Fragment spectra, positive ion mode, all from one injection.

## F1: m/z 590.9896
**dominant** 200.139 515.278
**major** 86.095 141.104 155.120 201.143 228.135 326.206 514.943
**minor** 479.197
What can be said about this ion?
No confident match or formula. tR 3.0 min.

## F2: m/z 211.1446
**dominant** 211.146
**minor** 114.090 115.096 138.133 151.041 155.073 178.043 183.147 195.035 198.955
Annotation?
Unassigned. tR 4.3 min.

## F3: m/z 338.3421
**dominant** 338.343 [C22H44NO+ precursor]
**major** 303.305 [C22H39+] 321.314 [C22H41O+]
**minor** 83.084 95.086 [C7H11+] 97.101 [C7H13+] 100.076 [C5H10NO+] 111.116 [C8H15+] 212.202 226.215 [C14H28NO+]
What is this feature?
Ion C22H44NO+, likely [M+H]+ of C22H43NO; structure open. Likely class: Fatty Acyls. tR 7.7 min.

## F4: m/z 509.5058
**dominant** 254.247 [C16H32NO+] 271.273 [C16H35N2O+] 282.279 [C18H36NO+] 509.504 [C32H65N2O2+ precursor]
**major** 253.263 [C16H33N2+] 281.295 [C18H37N2+] 299.307 [C18H39N2O+] 310.314
**minor** 243.246 255.252
Which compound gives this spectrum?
Ion C32H65N2O2+, likely [M+H]+ of C32H64N2O2; structure open. tR 9.3 min.
Ranked candidates for C32H64N2O2 [M+H]+: N-[2-(tetradecanoylamino)ethyl]hexadecanamide, CCCCCCCCCCCCCCCC(=O)NCCNC(=O)CCCCCCCCCCCCC (50%); other (50%)

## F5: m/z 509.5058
**dominant** 226.219 254.248 [C16H32NO+] 271.274 [C16H35N2O+] 282.280 [C18H36NO+] 509.505 [C32H65N2O2+ precursor]
**major** 253.262 [C16H33N2+] 255.253 281.292 [C18H37N2+] 299.310 310.312 [C20H40NO+]
Annotation?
Ion C32H65N2O2+, likely [M+H]+ of C32H64N2O2; structure open. tR 9.3 min.
Ranked candidates for C32H64N2O2 [M+H]+: N-[2-(tetradecanoylamino)ethyl]hexadecanamide, CCCCCCCCCCCCCCCC(=O)NCCNC(=O)CCCCCCCCCCCCC (50%); other (50%)

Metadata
Organism listed for the study: Homo sapiens
MS platform: maXis
Sample: setting: aerobic; method: C18 reverse phase, positive ESI, maXis Impact HD; extract: SPE, 100% methanol elution; material: culture supernatant; medium: brain heart infusion broth; strain: Staphylococcus aureus CM05
Study: HMP cultures full set
Keywords: bacteria, cultures, gut
